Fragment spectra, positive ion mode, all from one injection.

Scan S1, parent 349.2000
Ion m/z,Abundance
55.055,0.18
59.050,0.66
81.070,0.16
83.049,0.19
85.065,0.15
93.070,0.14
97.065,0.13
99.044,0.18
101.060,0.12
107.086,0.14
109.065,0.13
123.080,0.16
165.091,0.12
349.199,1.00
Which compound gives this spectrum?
Ion formula C18H30NaO5+; adduct and structure open. This ion alone may not settle the call. It comes off at 160 s.
Assigned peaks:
55.055 C4H7+
59.050 C3H7O+
81.070 C6H9+
83.049 C5H7O+
85.065 C5H9O+
93.070 C7H9+
97.065 C6H9O+
99.044 C5H7O2+
101.060 C5H9O2+
107.086 C8H11+
109.065 C7H9O+
165.091 C10H13O2+
349.199 precursor

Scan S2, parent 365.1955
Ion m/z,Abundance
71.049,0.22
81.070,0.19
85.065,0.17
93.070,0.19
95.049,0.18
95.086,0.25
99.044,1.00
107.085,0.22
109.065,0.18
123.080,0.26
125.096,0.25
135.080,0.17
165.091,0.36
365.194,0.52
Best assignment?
Best formula C20H28O6 as [M+H]+; not identified further. It comes off at 191 s.
Assigned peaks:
71.049 C4H7O+
81.070 C6H9+
85.065 C5H9O+
93.070 C7H9+
95.049 C6H7O+
95.086 C7H11+
99.044 C5H7O2+
107.085 C8H11+
109.065 C7H9O+
165.091 C10H13O2+
365.194 precursor

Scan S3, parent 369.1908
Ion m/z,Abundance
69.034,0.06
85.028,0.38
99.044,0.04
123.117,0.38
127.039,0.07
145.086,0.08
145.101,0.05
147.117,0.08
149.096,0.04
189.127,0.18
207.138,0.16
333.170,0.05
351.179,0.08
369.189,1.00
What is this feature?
Ion formula C19H29O7+; adduct and structure open. It comes off at 102 s.
Assigned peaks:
69.034 C4H5O+
85.028 C4H5O2+
99.044 C5H7O2+
123.117 C9H15+
127.039 C6H7O3+
145.086 C7H13O3+
145.101 C11H13+
147.117 C11H15+
189.127 C13H17O+
207.138 C13H19O2+
333.170 C19H25O5+
351.179 C19H27O6+
369.189 precursor

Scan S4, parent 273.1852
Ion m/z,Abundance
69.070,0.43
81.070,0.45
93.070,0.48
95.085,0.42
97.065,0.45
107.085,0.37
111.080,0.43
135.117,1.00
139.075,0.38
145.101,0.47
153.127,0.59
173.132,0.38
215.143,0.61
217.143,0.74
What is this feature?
Ion formula C18H25O2+; adduct and structure open. This ion alone may not settle the call. It comes off at 157 s.
Assigned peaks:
69.070 C5H9+
81.070 C6H9+
93.070 C7H9+
95.085 C7H11+
97.065 C6H9O+
107.085 C8H11+
111.080 C7H11O+
135.117 C10H15+
139.075 C8H11O2+
145.101 C11H13+
153.127 C10H17O+
173.132 C13H17+
215.143 C15H19O+

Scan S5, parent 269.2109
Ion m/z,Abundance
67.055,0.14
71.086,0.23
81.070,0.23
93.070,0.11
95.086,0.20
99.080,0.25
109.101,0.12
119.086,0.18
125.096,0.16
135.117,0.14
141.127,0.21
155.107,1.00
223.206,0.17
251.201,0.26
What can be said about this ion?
Ion formula C16H29O3+; adduct and structure open. It comes off at 238 s.
Assigned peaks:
67.055 C5H7+
71.086 C5H11+
81.070 C6H9+
93.070 C7H9+
95.086 C7H11+
99.080 C6H11O+
109.101 C8H13+
119.086 C9H11+
135.117 C10H15+
141.127 C9H17O+
155.107 C9H15O2+
223.206 C15H27O+
251.201 C16H27O2+

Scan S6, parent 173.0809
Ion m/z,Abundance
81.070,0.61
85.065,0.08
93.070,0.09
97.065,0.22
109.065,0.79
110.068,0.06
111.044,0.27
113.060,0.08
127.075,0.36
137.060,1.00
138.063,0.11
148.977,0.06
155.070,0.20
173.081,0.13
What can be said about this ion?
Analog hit: Terrein | CC=CC1=CC(=O)C(O)C1O | [M+H]+ | delta +18.0106 | +H2O. That gives C8H13O4+. Treat the relationship as a lead only. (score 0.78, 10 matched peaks). It comes off at 67 s.
Assigned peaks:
81.070 C6H9+
93.070 C7H9+
97.065 C6H9O+
109.065 C7H9O+
111.044 C6H7O2+
113.060 C6H9O2+
127.075 C7H11O2+
137.060 C8H9O2+
155.070 C8H11O3+
173.081 precursor

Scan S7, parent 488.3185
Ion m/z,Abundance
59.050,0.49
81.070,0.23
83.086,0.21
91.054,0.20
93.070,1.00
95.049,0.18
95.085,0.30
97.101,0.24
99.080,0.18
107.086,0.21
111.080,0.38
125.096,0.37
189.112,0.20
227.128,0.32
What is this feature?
Tentative composition C25H46NO8+. This ion alone may not settle the call. It comes off at 239 s.
Assigned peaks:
59.050 C3H7O+
81.070 C6H9+
83.086 C6H11+
91.054 C7H7+
93.070 C7H9+
95.049 C6H7O+
95.085 C7H11+
97.101 C7H13+
99.080 C6H11O+
107.086 C8H11+
111.080 C7H11O+
189.112 C9H17O4+
227.128 C12H19O4+

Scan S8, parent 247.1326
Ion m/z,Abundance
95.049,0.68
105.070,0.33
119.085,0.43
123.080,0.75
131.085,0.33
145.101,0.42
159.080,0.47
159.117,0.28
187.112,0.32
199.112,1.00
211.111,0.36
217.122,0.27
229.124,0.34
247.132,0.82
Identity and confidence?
Ion formula C15H19O3+; adduct and structure open. It comes off at 109 s.
Assigned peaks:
95.049 C6H7O+
105.070 C8H9+
119.085 C9H11+
131.085 C10H11+
145.101 C11H13+
159.080 C11H11O+
159.117 C12H15+
187.112 C13H15O+
199.112 C14H15O+
211.111 C15H15O+
217.122 C14H17O2+
229.124 C15H17O2+
247.132 precursor

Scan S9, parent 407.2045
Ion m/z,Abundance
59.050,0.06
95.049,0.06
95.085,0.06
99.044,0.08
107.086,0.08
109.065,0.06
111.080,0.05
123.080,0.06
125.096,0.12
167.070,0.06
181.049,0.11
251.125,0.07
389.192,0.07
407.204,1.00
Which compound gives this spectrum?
Ion C20H32NaO7+, likely [M+Na]+ of C20H32O7; structure open. It comes off at 146 s.
Assigned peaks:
59.050 C3H7O+
95.049 C6H7O+
95.085 C7H11+
99.044 C5H7O2+
107.086 C8H11+
109.065 C7H9O+
111.080 C7H11O+
167.070 C9H11O3+
181.049 C9H9O4+
251.125 C12H20NaO4+
389.192 C20H30NaO6+
407.204 precursor

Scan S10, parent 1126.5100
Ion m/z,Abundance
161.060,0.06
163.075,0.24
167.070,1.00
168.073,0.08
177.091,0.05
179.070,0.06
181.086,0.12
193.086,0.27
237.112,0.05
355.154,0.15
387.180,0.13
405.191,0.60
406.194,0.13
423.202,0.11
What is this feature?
Ion C54H80NO24+, likely [2M+NH4]+ of C27H38O12; structure open. This ion alone may not settle the call. It comes off at 130 s.
Assigned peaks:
161.060 C10H9O2+
163.075 C10H11O2+
167.070 C9H11O3+
177.091 C11H13O2+
179.070 C10H11O3+
181.086 C10H13O3+
193.086 C11H13O3+
237.112 C13H17O4+
355.154 C21H23O5+
387.180 C22H27O6+
405.191 C22H29O7+
423.202 C22H31O8+

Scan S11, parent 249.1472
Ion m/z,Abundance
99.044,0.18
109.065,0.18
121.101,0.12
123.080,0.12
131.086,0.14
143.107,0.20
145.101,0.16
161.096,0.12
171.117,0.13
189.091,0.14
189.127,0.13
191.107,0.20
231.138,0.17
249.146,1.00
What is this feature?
Not annotated. It comes off at 149 s.

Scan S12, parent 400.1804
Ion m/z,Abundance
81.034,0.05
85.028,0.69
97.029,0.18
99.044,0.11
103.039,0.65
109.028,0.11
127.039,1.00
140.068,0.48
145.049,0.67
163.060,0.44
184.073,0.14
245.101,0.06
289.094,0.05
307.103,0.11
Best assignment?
Ion C15H30NO11+, likely [M+NH4]+ of C15H26O11; structure open. It comes off at 45 s.
Candidates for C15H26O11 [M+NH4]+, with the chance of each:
C=CCOC1OC(CO)C(OC2OC(CO)C(O)C(O)C2O)C(O)C1O, p=0.06
CC(CO)OC1OC(COC(=O)CC(C)(O)CC(=O)O)C(O)C(O)C1O (in silico), p=0.05
C=CCOC1OC(COC2OC(CO)C(O)C(O)C2O)C(O)C(O)C1O, p=0.05
not listed, p=0.84
Assigned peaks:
81.034 C5H5O+
85.028 C4H5O2+
97.029 C5H5O2+
99.044 C5H7O2+
103.039 C4H7O3+
109.028 C6H5O2+
127.039 C6H7O3+
145.049 C6H9O4+
163.060 C6H11O5+
184.073 C9H12O4+•
307.103 C12H19O9+

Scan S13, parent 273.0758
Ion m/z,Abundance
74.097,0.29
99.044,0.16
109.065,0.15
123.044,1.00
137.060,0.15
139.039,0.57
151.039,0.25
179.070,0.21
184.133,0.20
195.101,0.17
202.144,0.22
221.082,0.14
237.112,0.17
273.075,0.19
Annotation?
Ion formula C15H13O5+; adduct and structure open. It comes off at 82 s.
Candidates, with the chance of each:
epicatechin, Oc1cc(O)c2c(c1)OC(c1ccc(O)c(O)c1)C(O)C2 as [M+H-H2O]+, p=0.13
Glycinol, Oc1ccc2c(c1)OCC1(O)c3ccc(O)cc3OC21 as [M+H]+, p=0.03
not listed, p=0.84
Assigned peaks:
99.044 C5H7O2+
109.065 C7H9O+
123.044 C7H7O2+
137.060 C8H9O2+
139.039 C7H7O3+
151.039 C8H7O3+
273.075 precursor

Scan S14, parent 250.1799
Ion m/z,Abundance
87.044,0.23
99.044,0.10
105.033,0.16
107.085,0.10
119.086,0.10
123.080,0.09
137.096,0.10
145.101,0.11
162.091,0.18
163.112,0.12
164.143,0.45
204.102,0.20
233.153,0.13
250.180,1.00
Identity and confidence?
Ion formula C15H24NO2+; adduct and structure open. It comes off at 142 s.
Assigned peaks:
87.044 C4H7O2+
99.044 C5H7O2+
105.033 C7H5O+
107.085 C8H11+
119.086 C9H11+
137.096 C9H13O+
145.101 C11H13+
162.091 C10H12NO+
163.112 C11H15O+
164.143 C11H18N+
233.153 C15H21O2+
250.180 precursor

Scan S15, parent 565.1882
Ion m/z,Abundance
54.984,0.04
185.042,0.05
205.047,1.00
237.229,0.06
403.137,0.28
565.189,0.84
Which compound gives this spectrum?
Ion formula C25H34NaO13+; adduct and structure open. It comes off at 66 s.
Assigned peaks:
185.042 C6H10NaO5+
205.047 C9H10NaO4+
403.137 C19H24NaO8+
565.189 precursor

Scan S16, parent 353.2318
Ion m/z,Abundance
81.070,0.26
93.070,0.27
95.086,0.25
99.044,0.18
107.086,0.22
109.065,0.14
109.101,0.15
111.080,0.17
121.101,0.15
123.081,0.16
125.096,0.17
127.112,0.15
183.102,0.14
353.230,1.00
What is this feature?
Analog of Sterebin A (CC(=O)C=CC1C(C)(O)C(O)C(O)C2C(C)(C)CCCC21C); mass difference +42.0106, +C2H2O. Ion C20H33O5+, neutral C20H32O5. The formula is firmer than the structure. It comes off at 194 s.
Assigned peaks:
81.070 C6H9+
93.070 C7H9+
95.086 C7H11+
99.044 C5H7O2+
107.086 C8H11+
109.065 C7H9O+
109.101 C8H13+
111.080 C7H11O+
353.230 precursor

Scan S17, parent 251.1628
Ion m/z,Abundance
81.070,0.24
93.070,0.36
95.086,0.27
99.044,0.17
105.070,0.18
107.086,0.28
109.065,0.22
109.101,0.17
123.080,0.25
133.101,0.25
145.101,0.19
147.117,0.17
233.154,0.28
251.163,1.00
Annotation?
Level 3: related to the [M+H-H2O]+ ion of 2-Methyl-6-methylidene-9-propan-2-yl-11-oxatricyclo[6.2.1.01,5]undecan-8-ol, C=C1CC2(O)OC3(CC2C(C)C)C(C)CCC13, with +O2 (+31.9898 Da). Ion formula C15H23O3+. The formula is firmer than the structure. It comes off at 168 s.
Assigned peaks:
81.070 C6H9+
93.070 C7H9+
95.086 C7H11+
99.044 C5H7O2+
105.070 C8H9+
107.086 C8H11+
109.065 C7H9O+
109.101 C8H13+
133.101 C10H13+
145.101 C11H13+
147.117 C11H15+
233.154 C15H21O2+
251.163 precursor

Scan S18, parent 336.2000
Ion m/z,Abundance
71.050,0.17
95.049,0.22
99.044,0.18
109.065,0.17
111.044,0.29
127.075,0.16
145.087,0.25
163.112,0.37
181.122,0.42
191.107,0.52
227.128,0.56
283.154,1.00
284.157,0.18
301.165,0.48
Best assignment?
Ion C15H30NO7+, likely [M+NH4]+ of C15H26O7; structure open. It comes off at 138 s.
Assigned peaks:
95.049 C6H7O+
99.044 C5H7O2+
109.065 C7H9O+
111.044 C6H7O2+
127.075 C7H11O2+
145.087 C7H13O3+
163.112 C11H15O+
181.122 C11H17O2+
191.107 C12H15O2+
227.128 C12H19O4+
283.154 C15H23O5+
301.165 C15H25O6+

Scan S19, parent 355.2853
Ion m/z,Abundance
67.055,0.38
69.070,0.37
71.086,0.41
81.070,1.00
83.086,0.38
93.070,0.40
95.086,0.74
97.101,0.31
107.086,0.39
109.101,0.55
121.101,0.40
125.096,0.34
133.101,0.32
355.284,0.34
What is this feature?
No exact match. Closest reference: FA 18:2;O ([M+H]+ 297.2424), shifted by +58.0419 (+C3H6O). That gives C21H38O4 ([M+H]+). The formula is firmer than the structure. It comes off at 216 s.
Assigned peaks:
67.055 C5H7+
69.070 C5H9+
71.086 C5H11+
81.070 C6H9+
83.086 C6H11+
93.070 C7H9+
95.086 C7H11+
97.101 C7H13+
107.086 C8H11+
109.101 C8H13+
133.101 C10H13+
355.284 precursor

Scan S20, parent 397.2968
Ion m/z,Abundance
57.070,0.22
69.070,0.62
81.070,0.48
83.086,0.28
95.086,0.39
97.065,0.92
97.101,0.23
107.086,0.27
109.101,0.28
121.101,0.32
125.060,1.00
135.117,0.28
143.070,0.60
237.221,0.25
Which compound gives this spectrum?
Tentative composition C23H41O5+. It comes off at 248 s.
Assigned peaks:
57.070 C4H9+
69.070 C5H9+
81.070 C6H9+
83.086 C6H11+
95.086 C7H11+
97.065 C6H9O+
97.101 C7H13+
107.086 C8H11+
109.101 C8H13+
125.060 C7H9O2+
135.117 C10H15+
143.070 C7H11O3+
237.221 C16H29O+

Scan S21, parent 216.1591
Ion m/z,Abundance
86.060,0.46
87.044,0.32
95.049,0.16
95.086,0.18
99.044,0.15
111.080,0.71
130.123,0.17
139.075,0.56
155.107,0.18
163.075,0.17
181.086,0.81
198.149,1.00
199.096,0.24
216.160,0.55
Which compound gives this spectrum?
Ion C11H22NO3+, likely [M+H]+ of C11H21NO3; structure open. It comes off at 102 s.
Assigned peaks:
86.060 C4H8NO+
87.044 C4H7O2+
95.049 C6H7O+
95.086 C7H11+
99.044 C5H7O2+
111.080 C7H11O+
130.123 C7H16NO+
139.075 C8H11O2+
155.107 C9H15O2+
198.149 C11H20NO2+
216.160 precursor

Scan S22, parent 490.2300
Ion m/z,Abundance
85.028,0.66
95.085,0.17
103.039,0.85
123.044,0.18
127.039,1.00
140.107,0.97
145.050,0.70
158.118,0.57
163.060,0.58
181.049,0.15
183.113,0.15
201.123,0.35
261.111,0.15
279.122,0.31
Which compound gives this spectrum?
Ion formula C22H36NO11+; adduct and structure open. It comes off at 127 s.
Assigned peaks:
85.028 C4H5O2+
95.085 C7H11+
103.039 C4H7O3+
123.044 C7H7O2+
127.039 C6H7O3+
145.050 C6H9O4+
158.118 C8H16NO2+
163.060 C6H11O5+
181.049 C9H9O4+
261.111 C15H17O4+
279.122 C15H19O5+

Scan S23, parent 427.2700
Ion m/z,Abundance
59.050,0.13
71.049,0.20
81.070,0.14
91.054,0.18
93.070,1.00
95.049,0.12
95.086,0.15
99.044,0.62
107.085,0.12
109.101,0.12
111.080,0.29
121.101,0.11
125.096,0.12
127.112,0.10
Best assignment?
Tentative composition C23H39O7+. This ion alone may not settle the call. It comes off at 230 s.
Assigned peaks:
59.050 C3H7O+
71.049 C4H7O+
81.070 C6H9+
91.054 C7H7+
93.070 C7H9+
95.049 C6H7O+
95.086 C7H11+
99.044 C5H7O2+
107.085 C8H11+
109.101 C8H13+
111.080 C7H11O+
127.112 C8H15O+

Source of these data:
Organism or sample type: Homo sapiens
Acquired on: Q Exactive
Sample metadata: extract: ethanol-water (9:1); method: C18 reverse phase, positive ESI, Q Exactive; time: day 5; material: oral cavity swab
MassIVE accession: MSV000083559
